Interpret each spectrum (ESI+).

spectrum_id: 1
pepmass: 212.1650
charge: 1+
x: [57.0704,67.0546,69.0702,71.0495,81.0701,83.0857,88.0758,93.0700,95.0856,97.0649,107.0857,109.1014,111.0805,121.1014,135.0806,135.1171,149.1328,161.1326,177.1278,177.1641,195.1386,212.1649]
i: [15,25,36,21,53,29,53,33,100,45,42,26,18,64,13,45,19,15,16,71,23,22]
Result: The ion is C12H22NO2+. Confidence 0.99. RT 2.7 min.
Annotated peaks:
m/z 212.1649 C12H22NO2+ (precursor)
m/z 195.1386 C12H19O2+ loss of NH3
m/z 177.1278 C12H17O+ loss of H2O + NH3
m/z 149.1328 C11H17+ loss of CH5NO2
m/z 135.1171 C10H15+ loss of C2H7NO2
m/z 135.0806 C9H11O+ loss of C3H11NO
m/z 111.0805 C7H11O+
m/z 109.1014 C8H13+
m/z 107.0857 C8H11+
m/z 97.0649 C6H9O+
m/z 95.0856 C7H11+
m/z 93.0700 C7H9+
m/z 88.0758 C4H10NO+
m/z 83.0857 C6H11+
m/z 81.0701 C6H9+
m/z 71.0495 C4H7O+
m/z 69.0702 C5H9+
m/z 67.0546 C5H7+
m/z 57.0704 C4H9+

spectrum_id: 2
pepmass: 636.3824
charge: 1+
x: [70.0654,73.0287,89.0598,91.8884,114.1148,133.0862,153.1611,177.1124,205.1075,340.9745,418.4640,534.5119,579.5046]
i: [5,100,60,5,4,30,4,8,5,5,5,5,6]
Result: Likely formula C27H54O15 ([M+NH4]+, ion C27H58NO15+). Likely class: Carboxylic acids and derivatives. Confidence 0.96. RT 3.0 min.
Ranked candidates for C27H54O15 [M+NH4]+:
O=C(O)CCOCCOCCOCCOCCOCCOCCOCCOCCOCCOCCOCCOCCO, p=16%
O=COCCOCCOCCOCCOCCOCCOCCOCCOCCOCCOCCOCCOCCO (in silico), p=11%
COC(=O)COCCOCCOCCOCCOCCOCCOCCOCCOCCOCCOCCOCCO, p=7%
something else, p=66%
Annotated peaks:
m/z 205.1075 C9H17O5+
m/z 177.1124 C8H17O4+
m/z 133.0862 C6H13O3+
m/z 89.0598 C4H9O2+
m/z 73.0287 C3H5O2+

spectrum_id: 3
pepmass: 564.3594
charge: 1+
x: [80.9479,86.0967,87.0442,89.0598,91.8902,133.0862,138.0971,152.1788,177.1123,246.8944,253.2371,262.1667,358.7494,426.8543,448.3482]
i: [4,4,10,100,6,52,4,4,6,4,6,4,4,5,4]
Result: C24H50O13, seen as [M+NH4]+; assigned to dodecaethylene glycol, OCCOCCOCCOCCOCCOCCOCCOCCOCCOCCOCCOCCO. Likely class: Organooxygen compounds. Confidence 0.93. RT 2.6 min.
Ranked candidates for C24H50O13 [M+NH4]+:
dodecaethylene glycol, OCCOCCOCCOCCOCCOCCOCCOCCOCCOCCOCCOCCO, p=93%
something else, p=7%
Annotated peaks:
m/z 177.1123 C8H17O4+ from *CCOCCOCCOCCO
m/z 133.0862 C6H13O3+ from *CCOCCOCCO
m/z 89.0598 C4H9O2+ from *CCOCCO
m/z 87.0442 C4H7O2+

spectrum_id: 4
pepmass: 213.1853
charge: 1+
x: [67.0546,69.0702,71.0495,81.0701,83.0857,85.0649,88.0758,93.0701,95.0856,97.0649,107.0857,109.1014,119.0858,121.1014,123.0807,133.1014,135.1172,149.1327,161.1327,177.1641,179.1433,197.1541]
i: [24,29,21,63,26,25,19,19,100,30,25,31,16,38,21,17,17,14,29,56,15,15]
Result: The ion is C13H25O2+. Confidence 1.00. RT 2.9 min.
Annotated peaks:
m/z 197.1541 C12H21O2+ loss of CH4
m/z 179.1433 C12H19O+ loss of CH6O
m/z 177.1641 C13H21+ loss of 2 H2O
m/z 161.1327 C12H17+ loss of CH8O2
m/z 149.1327 C11H17+ loss of C2H8O2
m/z 135.1172 C10H15+ loss of C3H10O2
m/z 133.1014 C10H13+ loss of C3H12O2
m/z 109.1014 C8H13+
m/z 107.0857 C8H11+
m/z 97.0649 C6H9O+
m/z 95.0856 C7H11+
m/z 93.0701 C7H9+
m/z 85.0649 C5H9O+
m/z 83.0857 C6H11+
m/z 81.0701 C6H9+
m/z 71.0495 C4H7O+
m/z 69.0702 C5H9+
m/z 67.0546 C5H7+

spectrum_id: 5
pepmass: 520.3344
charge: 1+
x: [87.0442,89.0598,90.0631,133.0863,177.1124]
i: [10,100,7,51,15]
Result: [M+NH4]+, C22H46O12, OCCOCCOCCOCCOCCOCCOCCOCCOCCOCCOCCO, undecaethylene glycol [level 2]. RT 2.6 min.
Annotated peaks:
m/z 177.1124 C8H17O4+ from *CCOCCOCCOCCO
m/z 133.0863 C6H13O3+ from *CCOCCOCCO
m/z 89.0598 C4H9O2+ from *CCOCCO
m/z 87.0442 C4H7O2+

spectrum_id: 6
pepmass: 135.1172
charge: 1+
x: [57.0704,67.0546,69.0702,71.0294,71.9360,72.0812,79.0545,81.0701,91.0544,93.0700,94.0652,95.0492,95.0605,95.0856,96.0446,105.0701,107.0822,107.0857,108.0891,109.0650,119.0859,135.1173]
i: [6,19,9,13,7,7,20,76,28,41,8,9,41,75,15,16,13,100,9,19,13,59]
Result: The ion is C10H15+. Confidence 0.99. RT 3.0 min.
Annotated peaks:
m/z 135.1173 C10H15+ (precursor)
m/z 119.0859 C9H11+ loss of CH4
m/z 107.0857 C8H11+ loss of C2H4
m/z 105.0701 C8H9+ loss of C2H6
m/z 95.0856 C7H11+ loss of C3H4
m/z 93.0700 C7H9+ loss of C3H6
m/z 91.0544 C7H7+ loss of C3H8
m/z 81.0701 C6H9+ loss of C4H6
m/z 79.0545 C6H7+ loss of C4H8
m/z 69.0702 C5H9+ loss of C5H6
m/z 67.0546 C5H7+ loss of C5H8
m/z 57.0704 C4H9+ loss of C6H6

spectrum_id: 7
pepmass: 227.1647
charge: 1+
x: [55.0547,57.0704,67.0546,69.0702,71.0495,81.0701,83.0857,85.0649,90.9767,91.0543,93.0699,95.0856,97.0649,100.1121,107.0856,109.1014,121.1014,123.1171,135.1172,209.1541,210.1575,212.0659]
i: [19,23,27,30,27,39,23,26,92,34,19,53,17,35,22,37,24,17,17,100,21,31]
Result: Likely formula C13H22O3 ([M+H]+, ion C13H23O3+). Confidence 0.92. RT 3.3 min.
Annotated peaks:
m/z 209.1541 C13H21O2+ loss of H2O
m/z 135.1172 C10H15+ loss of C3H8O3
m/z 123.1171 C9H15+
m/z 109.1014 C8H13+
m/z 107.0856 C8H11+
m/z 97.0649 C6H9O+
m/z 95.0856 C7H11+
m/z 93.0699 C7H9+
m/z 91.0543 C7H7+
m/z 85.0649 C5H9O+
m/z 83.0857 C6H11+
m/z 81.0701 C6H9+
m/z 71.0495 C4H7O+
m/z 69.0702 C5H9+
m/z 67.0546 C5H7+
m/z 57.0704 C4H9+
m/z 55.0547 C4H7+

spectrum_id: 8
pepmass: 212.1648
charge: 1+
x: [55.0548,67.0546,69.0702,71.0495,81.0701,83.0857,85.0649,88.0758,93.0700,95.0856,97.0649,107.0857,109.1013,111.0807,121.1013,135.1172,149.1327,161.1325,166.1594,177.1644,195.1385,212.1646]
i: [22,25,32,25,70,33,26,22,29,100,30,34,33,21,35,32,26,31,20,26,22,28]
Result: The ion is C12H22NO2+. Confidence 0.99. RT 3.1 min.
Annotated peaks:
m/z 212.1646 C12H22NO2+ (precursor)
m/z 195.1385 C12H19O2+ loss of NH3
m/z 166.1594 C11H20N+ loss of CH2O2
m/z 149.1327 C11H17+ loss of CH5NO2
m/z 135.1172 C10H15+ loss of C2H7NO2
m/z 111.0807 C7H11O+
m/z 109.1013 C8H13+
m/z 107.0857 C8H11+
m/z 97.0649 C6H9O+
m/z 95.0856 C7H11+
m/z 93.0700 C7H9+
m/z 88.0758 C4H10NO+
m/z 85.0649 C5H9O+
m/z 83.0857 C6H11+
m/z 81.0701 C6H9+
m/z 71.0495 C4H7O+
m/z 69.0702 C5H9+
m/z 67.0546 C5H7+
m/z 55.0548 C4H7+

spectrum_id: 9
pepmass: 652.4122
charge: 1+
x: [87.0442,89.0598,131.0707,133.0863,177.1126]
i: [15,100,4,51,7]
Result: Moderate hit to HO-PEG14-OH, OCCOCCOCCOCCOCCOCCOCCOCCOCCOCCOCCOCCOCCOCCO; C28H58O15 as [M+NH4]+. The formula is firmer than the structure. RT 2.8 min.
Annotated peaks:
m/z 177.1126 C8H17O4+
m/z 133.0863 C6H13O3+
m/z 131.0707 C6H11O3+
m/z 89.0598 C4H9O2+
m/z 87.0442 C4H7O2+

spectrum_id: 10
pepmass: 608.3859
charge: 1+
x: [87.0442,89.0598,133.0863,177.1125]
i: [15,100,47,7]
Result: Level 3: C26H54O14 | [M+NH4]+ | HO-PEG13-OH or isomer | OCCOCCOCCOCCOCCOCCOCCOCCOCCOCCOCCOCCOCCO. RT 2.8 min.
Annotated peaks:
m/z 177.1125 C8H17O4+
m/z 133.0863 C6H13O3+
m/z 89.0598 C4H9O2+
m/z 87.0442 C4H7O2+

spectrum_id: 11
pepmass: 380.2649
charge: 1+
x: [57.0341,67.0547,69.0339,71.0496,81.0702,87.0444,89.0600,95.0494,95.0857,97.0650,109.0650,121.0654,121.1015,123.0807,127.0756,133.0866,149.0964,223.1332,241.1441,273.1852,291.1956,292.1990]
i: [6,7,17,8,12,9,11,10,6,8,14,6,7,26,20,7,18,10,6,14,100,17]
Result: Likely formula C18H34O7 ([M+NH4]+, ion C18H38NO7+). Confidence 0.90. RT 3.0 min.
Annotated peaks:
m/z 291.1956 C18H27O3+ loss of H11NO4
m/z 149.0964 C10H13O+
m/z 133.0866 C6H13O3+
m/z 127.0756 C7H11O2+
m/z 123.0807 C8H11O+
m/z 121.0654 C8H9O+
m/z 109.0650 C7H9O+
m/z 97.0650 C6H9O+
m/z 95.0857 C7H11+
m/z 95.0494 C6H7O+
m/z 89.0600 C4H9O2+
m/z 87.0444 C4H7O2+
m/z 81.0702 C6H9+
m/z 71.0496 C4H7O+
m/z 69.0339 C4H5O+
m/z 67.0547 C5H7+
m/z 57.0341 C3H5O+

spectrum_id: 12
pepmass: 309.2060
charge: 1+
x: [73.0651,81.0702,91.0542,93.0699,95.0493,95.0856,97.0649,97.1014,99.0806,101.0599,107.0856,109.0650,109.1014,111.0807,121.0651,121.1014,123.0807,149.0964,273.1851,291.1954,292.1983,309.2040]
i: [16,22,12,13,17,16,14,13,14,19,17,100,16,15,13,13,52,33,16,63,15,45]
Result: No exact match. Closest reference: FA 18:4;O ([M+H]+ 293.2111), shifted by +15.9949 (+O). That gives C18H28O4 ([M+H]+). The formula is firmer than the structure. RT 3.3 min.
Annotated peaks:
m/z 309.2040 C18H29O4+ (precursor)
m/z 291.1954 C18H27O3+ loss of H2O
m/z 273.1851 C18H25O2+ loss of 2 H2O
m/z 149.0964 C10H13O+
m/z 123.0807 C8H11O+
m/z 121.0651 C8H9O+
m/z 111.0807 C7H11O+
m/z 109.1014 C8H13+
m/z 109.0650 C7H9O+
m/z 107.0856 C8H11+
m/z 99.0806 C6H11O+
m/z 97.1014 C7H13+
m/z 97.0649 C6H9O+
m/z 95.0856 C7H11+
m/z 95.0493 C6H7O+
m/z 93.0699 C7H9+
m/z 91.0542 C7H7+
m/z 81.0702 C6H9+

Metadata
Mass spectrometer: Q Exactive
Sample metadata: run type: blank
Study: Mono-Colonized GF Reporter Mice
Keywords: Germ-free, Mouse
